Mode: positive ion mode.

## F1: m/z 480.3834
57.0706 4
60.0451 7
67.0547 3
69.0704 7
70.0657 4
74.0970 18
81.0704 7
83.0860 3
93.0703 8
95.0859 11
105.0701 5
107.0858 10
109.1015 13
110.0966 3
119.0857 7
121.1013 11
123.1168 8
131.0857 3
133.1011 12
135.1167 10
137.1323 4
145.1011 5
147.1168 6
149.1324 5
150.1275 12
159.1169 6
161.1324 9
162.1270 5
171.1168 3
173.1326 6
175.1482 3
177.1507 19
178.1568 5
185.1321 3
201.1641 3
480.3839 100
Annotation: Composition C32H50NO2+; not identified further. Possibly formed in the source. Retention time: 8.6 min.
Annotated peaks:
  m/z 480.3839 C32H50NO2+ precursor
  m/z 201.1641 C15H21+
  m/z 177.1507 C12H19N+•
  m/z 175.1482 C13H19+
  m/z 162.1270 C11H16N+
  m/z 150.1275 C10H16N+
  m/z 137.1323 C10H17+
  m/z 119.0857 C9H11+
  m/z 110.0966 C7H12N+
  m/z 109.1015 C8H13+
  m/z 107.0858 C8H11+
  m/z 105.0701 C8H9+
  m/z 95.0859 C7H11+
  m/z 93.0703 C7H9+
  m/z 83.0860 C6H11+
  m/z 81.0704 C6H9+
  m/z 74.0970 C4H12N+
  m/z 70.0657 C4H8N+
  m/z 69.0704 C5H9+
  m/z 67.0547 C5H7+
  m/z 60.0451 C2H6NO+
  m/z 57.0706 C4H9+

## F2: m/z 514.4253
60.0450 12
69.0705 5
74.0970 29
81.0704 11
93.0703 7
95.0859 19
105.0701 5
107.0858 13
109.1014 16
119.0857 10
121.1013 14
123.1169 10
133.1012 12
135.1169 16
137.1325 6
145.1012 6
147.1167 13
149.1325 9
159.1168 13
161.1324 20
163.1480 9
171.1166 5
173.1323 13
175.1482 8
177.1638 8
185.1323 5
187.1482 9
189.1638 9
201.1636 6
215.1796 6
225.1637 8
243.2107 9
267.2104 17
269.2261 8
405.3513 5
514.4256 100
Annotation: Composition C33H56NO3+; not identified further. Retention time: 8.6 min.
Annotated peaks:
  m/z 514.4256 C33H56NO3+ precursor
  m/z 405.3513 C30H45+
  m/z 269.2261 C20H29+
  m/z 267.2104 C20H27+
  m/z 243.2107 C18H27+
  m/z 225.1637 C17H21+
  m/z 215.1796 C16H23+
  m/z 201.1636 C15H21+
  m/z 189.1638 C14H21+
  m/z 187.1482 C14H19+
  m/z 177.1638 C13H21+
  m/z 175.1482 C13H19+
  m/z 163.1480 C12H19+
  m/z 137.1325 C10H17+
  m/z 119.0857 C9H11+
  m/z 109.1014 C8H13+
  m/z 107.0858 C8H11+
  m/z 105.0701 C8H9+
  m/z 95.0859 C7H11+
  m/z 93.0703 C7H9+
  m/z 81.0704 C6H9+
  m/z 74.0970 C4H12N+
  m/z 69.0705 C5H9+
  m/z 60.0450 C2H6NO+

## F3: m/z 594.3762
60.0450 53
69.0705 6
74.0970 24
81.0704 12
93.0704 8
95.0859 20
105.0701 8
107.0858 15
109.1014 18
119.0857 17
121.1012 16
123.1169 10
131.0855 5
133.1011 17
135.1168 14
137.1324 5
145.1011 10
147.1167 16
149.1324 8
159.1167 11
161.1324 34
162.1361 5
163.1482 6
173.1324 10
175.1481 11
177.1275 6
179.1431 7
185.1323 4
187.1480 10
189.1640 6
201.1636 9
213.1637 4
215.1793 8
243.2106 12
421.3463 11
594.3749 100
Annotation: Composition C34H53NNaO6+; not identified further. Another ion of the same compound would help confirm this. Retention time: 8.6 min.
Annotated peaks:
  m/z 594.3749 C34H53NNaO6+ precursor
  m/z 421.3463 C30H45O+
  m/z 243.2106 C18H27+
  m/z 215.1793 C16H23+
  m/z 213.1637 C16H21+
  m/z 201.1636 C15H21+
  m/z 189.1640 C14H21+
  m/z 187.1480 C14H19+
  m/z 179.1431 C12H19O+
  m/z 177.1275 C12H17O+
  m/z 175.1481 C13H19+
  m/z 163.1482 C12H19+
  m/z 137.1324 C10H17+
  m/z 119.0857 C9H11+
  m/z 109.1014 C8H13+
  m/z 107.0858 C8H11+
  m/z 105.0701 C8H9+
  m/z 95.0859 C7H11+
  m/z 93.0704 C7H9+
  m/z 81.0704 C6H9+
  m/z 74.0970 C4H12N+
  m/z 69.0705 C5H9+
  m/z 60.0450 C2H6NO+

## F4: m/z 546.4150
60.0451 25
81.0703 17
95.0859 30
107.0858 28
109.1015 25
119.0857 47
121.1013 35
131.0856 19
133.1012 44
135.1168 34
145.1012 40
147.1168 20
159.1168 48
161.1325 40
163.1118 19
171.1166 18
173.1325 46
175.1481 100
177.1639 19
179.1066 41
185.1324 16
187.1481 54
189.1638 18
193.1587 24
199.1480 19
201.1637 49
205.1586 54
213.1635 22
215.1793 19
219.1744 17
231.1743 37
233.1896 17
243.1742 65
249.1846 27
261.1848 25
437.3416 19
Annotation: Composition C33H56NO5+; not identified further. Retention time: 8.6 min.
Annotated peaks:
  m/z 437.3416 C30H45O2+
  m/z 261.1848 C17H25O2+
  m/z 249.1846 C16H25O2+
  m/z 243.1742 C17H23O+
  m/z 233.1896 C16H25O+
  m/z 231.1743 C16H23O+
  m/z 219.1744 C15H23O+
  m/z 215.1793 C16H23+
  m/z 213.1635 C16H21+
  m/z 205.1586 C14H21O+
  m/z 201.1637 C15H21+
  m/z 199.1480 C15H19+
  m/z 193.1587 C13H21O+
  m/z 189.1638 C14H21+
  m/z 187.1481 C14H19+
  m/z 179.1066 C11H15O2+
  m/z 177.1639 C13H21+
  m/z 175.1481 C13H19+
  m/z 163.1118 C11H15O+
  m/z 119.0857 C9H11+
  m/z 109.1015 C8H13+
  m/z 107.0858 C8H11+
  m/z 95.0859 C7H11+
  m/z 81.0703 C6H9+

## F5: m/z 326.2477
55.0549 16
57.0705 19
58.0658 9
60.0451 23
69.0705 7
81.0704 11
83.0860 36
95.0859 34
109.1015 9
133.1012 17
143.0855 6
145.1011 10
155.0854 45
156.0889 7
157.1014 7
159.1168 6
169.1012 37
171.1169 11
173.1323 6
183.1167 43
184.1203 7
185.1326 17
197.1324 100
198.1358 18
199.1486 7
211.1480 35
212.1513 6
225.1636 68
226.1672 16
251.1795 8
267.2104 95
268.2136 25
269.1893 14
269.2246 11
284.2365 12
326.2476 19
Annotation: Composition C22H32NO+; not identified further. Retention time: 8.6 min.
Annotated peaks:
  m/z 326.2476 C22H32NO+ precursor
  m/z 269.1893 C19H25O+ (loss of C3H7N)
  m/z 267.2104 C20H27+ (loss of C2H5NO)
  m/z 251.1795 C19H23+ (loss of C3H9NO)
  m/z 225.1636 C17H21+
  m/z 211.1480 C16H19+
  m/z 199.1486 C15H19+
  m/z 197.1324 C15H17+
  m/z 183.1167 C14H15+
  m/z 169.1012 C13H13+
  m/z 155.0854 C12H11+
  m/z 143.0855 C11H11+
  m/z 109.1015 C8H13+
  m/z 95.0859 C7H11+
  m/z 83.0860 C6H11+
  m/z 81.0704 C6H9+
  m/z 69.0705 C5H9+
  m/z 60.0451 C2H6NO+
  m/z 58.0658 C3H8N+
  m/z 57.0705 C4H9+
  m/z 55.0549 C4H7+

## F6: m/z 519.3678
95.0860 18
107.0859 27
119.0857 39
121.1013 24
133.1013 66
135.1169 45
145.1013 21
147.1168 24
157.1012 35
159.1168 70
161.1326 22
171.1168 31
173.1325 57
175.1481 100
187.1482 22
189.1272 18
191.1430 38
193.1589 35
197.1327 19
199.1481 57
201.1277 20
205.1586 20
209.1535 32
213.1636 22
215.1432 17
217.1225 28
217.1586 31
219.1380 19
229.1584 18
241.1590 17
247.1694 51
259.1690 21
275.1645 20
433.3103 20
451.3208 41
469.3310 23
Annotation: Composition C31H51O6+; not identified further. Retention time: 8.7 min.
Annotated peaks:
  m/z 469.3310 C30H45O4+ (loss of CH6O2)
  m/z 451.3208 C30H43O3+ (loss of CH8O3)
  m/z 433.3103 C30H41O2+ (loss of CH10O4)
  m/z 275.1645 C17H23O3+
  m/z 259.1690 C17H23O2+
  m/z 247.1694 C16H23O2+
  m/z 241.1590 C17H21O+
  m/z 229.1584 C16H21O+
  m/z 219.1380 C14H19O2+
  m/z 217.1586 C15H21O+
  m/z 217.1225 C14H17O2+
  m/z 215.1432 C15H19O+
  m/z 213.1636 C16H21+
  m/z 209.1535 C13H21O2+
  m/z 205.1586 C14H21O+
  m/z 201.1277 C14H17O+
  m/z 199.1481 C15H19+
  m/z 197.1327 C15H17+
  m/z 193.1589 C13H21O+
  m/z 191.1430 C13H19O+
  m/z 189.1272 C13H17O+
  m/z 187.1482 C14H19+
  m/z 175.1481 C13H19+
  m/z 119.0857 C9H11+
  m/z 107.0859 C8H11+
  m/z 95.0860 C7H11+

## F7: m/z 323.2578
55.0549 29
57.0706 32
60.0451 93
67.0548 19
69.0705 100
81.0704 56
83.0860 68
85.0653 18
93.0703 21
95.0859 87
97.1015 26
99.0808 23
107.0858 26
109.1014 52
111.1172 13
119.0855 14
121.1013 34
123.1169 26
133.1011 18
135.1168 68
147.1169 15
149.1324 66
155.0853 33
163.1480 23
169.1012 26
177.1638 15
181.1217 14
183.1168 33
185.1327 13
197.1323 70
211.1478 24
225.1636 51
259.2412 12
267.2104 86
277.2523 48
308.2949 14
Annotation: Composition C20H35O3+; not identified further. Retention time: 8.7 min.
Annotated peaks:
  m/z 277.2523 C19H33O+ (loss of CH2O2)
  m/z 225.1636 C17H21+ (loss of C3H14O3)
  m/z 181.1217 C11H17O2+
  m/z 177.1638 C13H21+
  m/z 169.1012 C13H13+
  m/z 163.1480 C12H19+
  m/z 155.0853 C12H11+
  m/z 119.0855 C9H11+
  m/z 111.1172 C8H15+
  m/z 109.1014 C8H13+
  m/z 107.0858 C8H11+
  m/z 99.0808 C6H11O+
  m/z 97.1015 C7H13+
  m/z 95.0859 C7H11+
  m/z 93.0703 C7H9+
  m/z 85.0653 C5H9O+
  m/z 83.0860 C6H11+
  m/z 81.0704 C6H9+
  m/z 69.0705 C5H9+
  m/z 67.0548 C5H7+
  m/z 57.0706 C4H9+
  m/z 55.0549 C4H7+

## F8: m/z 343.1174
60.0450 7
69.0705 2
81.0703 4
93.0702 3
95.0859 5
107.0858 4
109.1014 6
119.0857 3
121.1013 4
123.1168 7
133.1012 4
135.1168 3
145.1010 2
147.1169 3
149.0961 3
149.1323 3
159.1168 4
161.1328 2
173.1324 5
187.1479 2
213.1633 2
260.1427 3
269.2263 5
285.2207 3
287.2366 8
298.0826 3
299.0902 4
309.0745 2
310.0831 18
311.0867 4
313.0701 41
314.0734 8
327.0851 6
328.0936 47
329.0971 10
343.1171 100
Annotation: Likely formula C19H18O6 ([M+H]+, ion C19H19O6+). Retention time: 8.7 min.
Annotated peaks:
  m/z 343.1171 C19H19O6+ precursor
  m/z 328.0936 C18H16O6+•
  m/z 313.0701 C17H13O6+ (loss of C2H6)
  m/z 310.0831 C18H14O5+•
  m/z 149.0961 C10H13O+
  m/z 119.0857 C9H11+
  m/z 109.1014 C8H13+
  m/z 107.0858 C8H11+
  m/z 95.0859 C7H11+
  m/z 93.0702 C7H9+
  m/z 81.0703 C6H9+
  m/z 69.0705 C5H9+

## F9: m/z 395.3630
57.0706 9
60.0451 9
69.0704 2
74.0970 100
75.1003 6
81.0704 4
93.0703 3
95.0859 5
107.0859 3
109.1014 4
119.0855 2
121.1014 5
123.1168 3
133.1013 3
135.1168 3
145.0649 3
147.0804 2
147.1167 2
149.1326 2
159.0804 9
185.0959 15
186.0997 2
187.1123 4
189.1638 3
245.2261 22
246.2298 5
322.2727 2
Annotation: Unknown. Retention time: 8.8 min.

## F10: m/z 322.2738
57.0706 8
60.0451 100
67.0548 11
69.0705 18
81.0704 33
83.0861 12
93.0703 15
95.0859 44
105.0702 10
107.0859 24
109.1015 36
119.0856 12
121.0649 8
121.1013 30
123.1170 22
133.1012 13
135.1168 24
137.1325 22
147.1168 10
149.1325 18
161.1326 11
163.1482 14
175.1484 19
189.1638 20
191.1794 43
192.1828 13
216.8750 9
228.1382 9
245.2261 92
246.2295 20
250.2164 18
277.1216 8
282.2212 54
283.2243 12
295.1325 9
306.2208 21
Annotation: Composition C20H36NO2+; not identified further. Retention time: 8.8 min.
Annotated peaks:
  m/z 250.2164 C16H28NO+ (loss of C4H8O)
  m/z 245.2261 C18H29+ (loss of C2H7NO2)
  m/z 191.1794 C14H23+
  m/z 189.1638 C14H21+
  m/z 175.1484 C13H19+
  m/z 163.1482 C12H19+
  m/z 137.1325 C10H17+
  m/z 121.0649 C8H9O+
  m/z 119.0856 C9H11+
  m/z 109.1015 C8H13+
  m/z 107.0859 C8H11+
  m/z 105.0702 C8H9+
  m/z 95.0859 C7H11+
  m/z 93.0703 C7H9+
  m/z 83.0861 C6H11+
  m/z 81.0704 C6H9+
  m/z 69.0705 C5H9+
  m/z 67.0548 C5H7+
  m/z 60.0451 C2H6NO+
  m/z 57.0706 C4H9+

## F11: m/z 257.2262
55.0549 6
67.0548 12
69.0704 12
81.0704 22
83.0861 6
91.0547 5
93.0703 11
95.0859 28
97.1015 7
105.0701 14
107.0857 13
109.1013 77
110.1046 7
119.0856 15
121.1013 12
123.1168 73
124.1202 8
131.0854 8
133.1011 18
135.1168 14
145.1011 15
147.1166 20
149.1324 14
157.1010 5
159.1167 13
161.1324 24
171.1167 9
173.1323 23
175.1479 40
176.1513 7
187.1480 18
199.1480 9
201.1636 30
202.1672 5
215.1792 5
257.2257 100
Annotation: Composition C19H29+; not identified further. Retention time: 8.8 min.
Annotated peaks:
  m/z 257.2257 C19H29+ precursor
  m/z 215.1792 C16H23+ (loss of C3H6)
  m/z 201.1636 C15H21+ (loss of C4H8)
  m/z 199.1480 C15H19+ (loss of C4H10)
  m/z 187.1480 C14H19+ (loss of C5H10)
  m/z 175.1479 C13H19+ (loss of C6H10)
  m/z 119.0856 C9H11+
  m/z 109.1013 C8H13+
  m/z 107.0857 C8H11+
  m/z 105.0701 C8H9+
  m/z 97.1015 C7H13+
  m/z 95.0859 C7H11+
  m/z 93.0703 C7H9+
  m/z 91.0547 C7H7+
  m/z 83.0861 C6H11+
  m/z 81.0704 C6H9+
  m/z 69.0704 C5H9+
  m/z 67.0548 C5H7+
  m/z 55.0549 C4H7+

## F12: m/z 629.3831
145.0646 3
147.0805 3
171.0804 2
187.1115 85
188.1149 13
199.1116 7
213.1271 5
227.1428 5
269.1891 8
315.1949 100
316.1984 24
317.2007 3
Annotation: Composition C40H53O6+; not identified further. Class: Prenol lipids. Retention time: 8.8 min.
Annotated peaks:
  m/z 315.1949 C20H27O3+
  m/z 227.1428 C16H19O+
  m/z 213.1271 C15H17O+
  m/z 199.1116 C14H15O+
  m/z 187.1115 C13H15O+

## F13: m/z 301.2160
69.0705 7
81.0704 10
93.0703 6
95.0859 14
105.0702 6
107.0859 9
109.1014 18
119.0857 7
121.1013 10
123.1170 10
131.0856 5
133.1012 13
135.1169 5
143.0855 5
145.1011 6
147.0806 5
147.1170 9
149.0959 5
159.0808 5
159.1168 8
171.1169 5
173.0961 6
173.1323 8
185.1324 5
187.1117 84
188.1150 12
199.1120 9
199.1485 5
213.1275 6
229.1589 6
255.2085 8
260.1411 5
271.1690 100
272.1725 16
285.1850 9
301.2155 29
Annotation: Composition C20H29O2+; not identified further. Retention time: 8.9 min.
Annotated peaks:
  m/z 301.2155 C20H29O2+ precursor
  m/z 285.1850 C19H25O2+ (loss of CH4)
  m/z 271.1690 C18H23O2+ (loss of C2H6)
  m/z 229.1589 C16H21O+ (loss of C4H8O)
  m/z 213.1275 C15H17O+ (loss of C5H12O)
  m/z 199.1485 C15H19+
  m/z 199.1120 C14H15O+
  m/z 187.1117 C13H15O+
  m/z 173.0961 C12H13O+
  m/z 159.0808 C11H11O+
  m/z 149.0959 C10H13O+
  m/z 147.0806 C10H11O+
  m/z 143.0855 C11H11+
  m/z 119.0857 C9H11+
  m/z 109.1014 C8H13+
  m/z 107.0859 C8H11+
  m/z 105.0702 C8H9+
  m/z 95.0859 C7H11+
  m/z 93.0703 C7H9+
  m/z 81.0704 C6H9+
  m/z 69.0705 C5H9+

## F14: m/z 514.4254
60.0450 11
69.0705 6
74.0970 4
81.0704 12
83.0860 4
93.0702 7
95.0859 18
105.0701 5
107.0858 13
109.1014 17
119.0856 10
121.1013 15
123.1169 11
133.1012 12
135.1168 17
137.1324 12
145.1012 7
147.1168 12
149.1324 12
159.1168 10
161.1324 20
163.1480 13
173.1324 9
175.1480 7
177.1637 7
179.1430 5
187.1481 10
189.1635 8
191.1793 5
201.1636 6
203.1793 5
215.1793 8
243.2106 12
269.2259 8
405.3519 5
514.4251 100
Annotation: Composition C33H56NO3+; not identified further. Retention time: 9.0 min.
Annotated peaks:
  m/z 514.4251 C33H56NO3+ precursor
  m/z 405.3519 C30H45+
  m/z 269.2259 C20H29+
  m/z 243.2106 C18H27+
  m/z 215.1793 C16H23+
  m/z 203.1793 C15H23+
  m/z 201.1636 C15H21+
  m/z 191.1793 C14H23+
  m/z 189.1635 C14H21+
  m/z 187.1481 C14H19+
  m/z 179.1430 C12H19O+
  m/z 177.1637 C13H21+
  m/z 175.1480 C13H19+
  m/z 163.1480 C12H19+
  m/z 137.1324 C10H17+
  m/z 119.0856 C9H11+
  m/z 109.1014 C8H13+
  m/z 107.0858 C8H11+
  m/z 105.0701 C8H9+
  m/z 95.0859 C7H11+
  m/z 93.0702 C7H9+
  m/z 83.0860 C6H11+
  m/z 81.0704 C6H9+
  m/z 74.0970 C4H12N+
  m/z 69.0705 C5H9+
  m/z 60.0450 C2H6NO+

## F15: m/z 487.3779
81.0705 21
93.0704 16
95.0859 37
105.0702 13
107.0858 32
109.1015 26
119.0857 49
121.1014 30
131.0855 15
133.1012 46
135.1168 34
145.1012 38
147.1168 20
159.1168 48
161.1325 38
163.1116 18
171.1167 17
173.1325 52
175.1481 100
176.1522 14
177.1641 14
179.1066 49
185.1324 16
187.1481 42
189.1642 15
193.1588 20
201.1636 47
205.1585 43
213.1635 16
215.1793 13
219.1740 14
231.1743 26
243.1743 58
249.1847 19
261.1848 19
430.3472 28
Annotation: Composition C31H51O4+; not identified further. Class: Prenol lipids. Retention time: 9.0 min.
Annotated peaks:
  m/z 261.1848 C17H25O2+
  m/z 249.1847 C16H25O2+
  m/z 243.1743 C17H23O+
  m/z 231.1743 C16H23O+
  m/z 219.1740 C15H23O+
  m/z 215.1793 C16H23+
  m/z 213.1635 C16H21+
  m/z 205.1585 C14H21O+
  m/z 201.1636 C15H21+
  m/z 193.1588 C13H21O+
  m/z 189.1642 C14H21+
  m/z 187.1481 C14H19+
  m/z 179.1066 C11H15O2+
  m/z 177.1641 C13H21+
  m/z 175.1481 C13H19+
  m/z 163.1116 C11H15O+
  m/z 119.0857 C9H11+
  m/z 109.1015 C8H13+
  m/z 107.0858 C8H11+
  m/z 105.0702 C8H9+
  m/z 95.0859 C7H11+
  m/z 93.0704 C7H9+
  m/z 81.0705 C6H9+

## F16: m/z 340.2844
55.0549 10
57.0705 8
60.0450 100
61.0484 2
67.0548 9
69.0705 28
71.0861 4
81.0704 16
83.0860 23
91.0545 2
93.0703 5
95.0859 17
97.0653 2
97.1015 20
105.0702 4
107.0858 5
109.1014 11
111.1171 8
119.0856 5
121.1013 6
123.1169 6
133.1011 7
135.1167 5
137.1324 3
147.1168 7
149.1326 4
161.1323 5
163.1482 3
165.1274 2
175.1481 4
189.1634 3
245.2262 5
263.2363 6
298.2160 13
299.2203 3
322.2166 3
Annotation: Composition C20H38NO3+; not identified further. Retention time: 9.0 min.
Annotated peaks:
  m/z 263.2363 C18H31O+ (loss of C2H7NO2)
  m/z 245.2262 C18H29+ (loss of C2H9NO3)
  m/z 119.0856 C9H11+
  m/z 111.1171 C8H15+
  m/z 109.1014 C8H13+
  m/z 107.0858 C8H11+
  m/z 97.1015 C7H13+
  m/z 95.0859 C7H11+
  m/z 93.0703 C7H9+
  m/z 83.0860 C6H11+
  m/z 81.0704 C6H9+
  m/z 69.0705 C5H9+
  m/z 67.0548 C5H7+
  m/z 60.0450 C2H6NO+
  m/z 57.0705 C4H9+
  m/z 55.0549 C4H7+

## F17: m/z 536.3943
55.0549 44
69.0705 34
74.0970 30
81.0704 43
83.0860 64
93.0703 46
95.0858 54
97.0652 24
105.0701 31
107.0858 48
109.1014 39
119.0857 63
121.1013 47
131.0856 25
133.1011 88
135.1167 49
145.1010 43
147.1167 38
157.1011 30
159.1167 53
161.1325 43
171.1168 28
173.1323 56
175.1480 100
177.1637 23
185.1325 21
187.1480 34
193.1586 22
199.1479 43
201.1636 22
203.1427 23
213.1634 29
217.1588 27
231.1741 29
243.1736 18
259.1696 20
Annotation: Best ion formula, uncertain: C31H54NO6+. Retention time: 9.0 min.
Annotated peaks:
  m/z 259.1696 C17H23O2+
  m/z 243.1736 C17H23O+
  m/z 231.1741 C16H23O+
  m/z 217.1588 C15H21O+
  m/z 213.1634 C16H21+
  m/z 203.1427 C14H19O+
  m/z 201.1636 C15H21+
  m/z 199.1479 C15H19+
  m/z 193.1586 C13H21O+
  m/z 187.1480 C14H19+
  m/z 177.1637 C13H21+
  m/z 175.1480 C13H19+
  m/z 119.0857 C9H11+
  m/z 109.1014 C8H13+
  m/z 107.0858 C8H11+
  m/z 105.0701 C8H9+
  m/z 97.0652 C6H9O+
  m/z 95.0858 C7H11+
  m/z 93.0703 C7H9+
  m/z 83.0860 C6H11+
  m/z 81.0704 C6H9+
  m/z 69.0705 C5H9+
  m/z 55.0549 C4H7+

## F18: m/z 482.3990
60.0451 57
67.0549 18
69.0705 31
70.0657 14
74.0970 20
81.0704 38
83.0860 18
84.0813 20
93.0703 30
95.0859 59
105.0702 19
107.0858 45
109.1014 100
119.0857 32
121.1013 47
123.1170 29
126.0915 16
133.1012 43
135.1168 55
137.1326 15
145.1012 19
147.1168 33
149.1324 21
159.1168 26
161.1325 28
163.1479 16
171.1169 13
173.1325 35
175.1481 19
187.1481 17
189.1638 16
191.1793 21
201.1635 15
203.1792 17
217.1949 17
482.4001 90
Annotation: Composition C32H52NO2+; not identified further. Retention time: 9.1 min.
Annotated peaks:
  m/z 482.4001 C32H52NO2+ precursor
  m/z 217.1949 C16H25+
  m/z 203.1792 C15H23+
  m/z 201.1635 C15H21+
  m/z 191.1793 C14H23+
  m/z 189.1638 C14H21+
  m/z 187.1481 C14H19+
  m/z 175.1481 C13H19+
  m/z 163.1479 C12H19+
  m/z 137.1326 C10H17+
  m/z 126.0915 C7H12NO+
  m/z 119.0857 C9H11+
  m/z 109.1014 C8H13+
  m/z 107.0858 C8H11+
  m/z 105.0702 C8H9+
  m/z 95.0859 C7H11+
  m/z 93.0703 C7H9+
  m/z 84.0813 C5H10N+
  m/z 83.0860 C6H11+
  m/z 81.0704 C6H9+
  m/z 74.0970 C4H12N+
  m/z 70.0657 C4H8N+
  m/z 69.0705 C5H9+
  m/z 67.0549 C5H7+
  m/z 60.0451 C2H6NO+

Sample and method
Source given for the study: environmental samples
Acquired on: Q Exactive HF
Study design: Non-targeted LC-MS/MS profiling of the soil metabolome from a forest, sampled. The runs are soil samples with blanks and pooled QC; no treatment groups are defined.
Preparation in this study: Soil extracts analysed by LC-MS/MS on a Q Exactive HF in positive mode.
Material: forest soil
Method: positive mode LC-MS/MS, Q Exactive HF
Setting: forest
Project: Tuebingen Forest Soil Meta-Metabolome
